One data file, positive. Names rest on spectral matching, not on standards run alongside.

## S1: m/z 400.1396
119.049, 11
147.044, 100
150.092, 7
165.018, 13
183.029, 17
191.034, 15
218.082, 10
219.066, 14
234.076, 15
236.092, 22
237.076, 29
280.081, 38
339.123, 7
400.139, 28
Fragment formulas: 280.081 C13H14NO6+, 237.076 C12H13O5+, 236.092 C12H14NO4+, 147.044 C9H7O2+. Ion C21H22NO7+, likely [M+H]+ of C21H21NO7; structure open. Retention time: 8.9 min.

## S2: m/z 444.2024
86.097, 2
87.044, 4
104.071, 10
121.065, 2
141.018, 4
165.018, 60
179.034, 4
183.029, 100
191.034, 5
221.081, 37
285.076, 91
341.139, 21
Best ion formula, uncertain: C24H30NO7+. This ion alone may not settle the call. Retention time: 8.9 min.

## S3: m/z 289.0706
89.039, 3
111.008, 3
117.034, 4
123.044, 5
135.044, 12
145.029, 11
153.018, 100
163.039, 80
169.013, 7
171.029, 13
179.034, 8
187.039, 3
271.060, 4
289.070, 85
Assigned ions: 171.029 C7H7O5+, 163.039 C9H7O3+, 153.018 C7H5O4+. [M+H]+ of Eriodictyol (C15H12O6); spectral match. O=C1CC(c2ccc(O)c(O)c2)Oc2cc(O)cc(O)c21 Alternative with the same formula: O=C1c2cc(O)cc(O)c2OCC1c1ccc(O)c(O)c1. Retention time: 8.9 min.

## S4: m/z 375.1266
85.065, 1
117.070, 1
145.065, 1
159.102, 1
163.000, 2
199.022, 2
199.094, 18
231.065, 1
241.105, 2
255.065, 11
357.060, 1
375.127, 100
Fragment formulas: 241.105 C10H18NaO5+, 231.065 C13H11O4+, 199.094 C8H16NaO4+, 199.022 C6H8NaO6+, 159.102 C8H15O3+, 117.070 C9H9+. Ion C14H24NaO10+, likely [M+Na]+ of C14H24O10; structure open. Retention time: 8.9 min.

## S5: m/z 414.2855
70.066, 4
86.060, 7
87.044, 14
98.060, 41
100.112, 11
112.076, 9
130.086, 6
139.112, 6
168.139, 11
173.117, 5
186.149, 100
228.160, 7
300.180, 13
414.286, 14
Fragments: 300.180 C15H26NO5+, 186.149 C10H20NO2+, 98.060 C5H8NO+, 87.044 C4H7O2+. Ion C22H40NO6+, likely [M+H]+ of C22H39NO6; structure open. Retention time: 8.9 min.

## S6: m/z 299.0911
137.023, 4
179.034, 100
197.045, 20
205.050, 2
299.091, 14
Best ion formula, uncertain: C17H15O5+. Retention time: 8.9 min.

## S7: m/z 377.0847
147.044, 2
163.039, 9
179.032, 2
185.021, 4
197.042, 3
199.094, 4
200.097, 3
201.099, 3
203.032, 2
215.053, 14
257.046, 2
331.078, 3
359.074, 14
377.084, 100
Losses: H2O (water) to 359.074, C9H6O3 (a caffeoyl unit) to 215.053. [M+Na]+ of C16H18O9. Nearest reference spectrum Chlorogenic Acid, O=C(C=Cc1ccc(O)c(O)c1)OC1CC(O)(C(=O)O)CC(O)C1O; the fit is partial, so an isomer is as likely. The isomer Cryptochlorogenic acid (O=C(C=Cc1ccc(O)c(O)c1)OC1C(O)CC(O)(C(=O)O)CC1O) fits about as well. Class: Organic oxygen compounds / Organooxygen compounds. Retention time: 8.9 min.

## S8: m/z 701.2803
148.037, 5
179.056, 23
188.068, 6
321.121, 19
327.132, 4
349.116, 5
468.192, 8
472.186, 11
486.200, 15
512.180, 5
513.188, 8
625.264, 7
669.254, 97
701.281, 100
Assigned ions: 669.254 C34H38N4NaO9+, 486.200 C26H29N3NaO5+, 188.068 C9H11NNaO2+, 179.056 C6H11O6+. Ion C35H42N4NaO10+, likely [M+Na]+ of C35H42N4O10; structure open. Likely class: Tetrapyrroles and derivatives. Retention time: 8.9 min.
Ranked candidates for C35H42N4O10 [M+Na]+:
  Hv-NCC-1, COC(=O)C1C(=O)c2c([nH]c(Cc3[nH]c(C=O)c(C)c3CCO)c2C)C1c1[nH]c(CC2NC(=O)C(C(O)CO)=C2C)c(C)c1CCC(=O)O: 0.40
  none of these: 0.60

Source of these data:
Organism or sample type: Solanum lycopersicum
Mass spectrometer: Q Exactive
Method: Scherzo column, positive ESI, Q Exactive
Extract: methanol-water (1:1)
Material: Core
Title: Tomato Endophyte Positive Mode
Keywords: Tomato, Endophyte
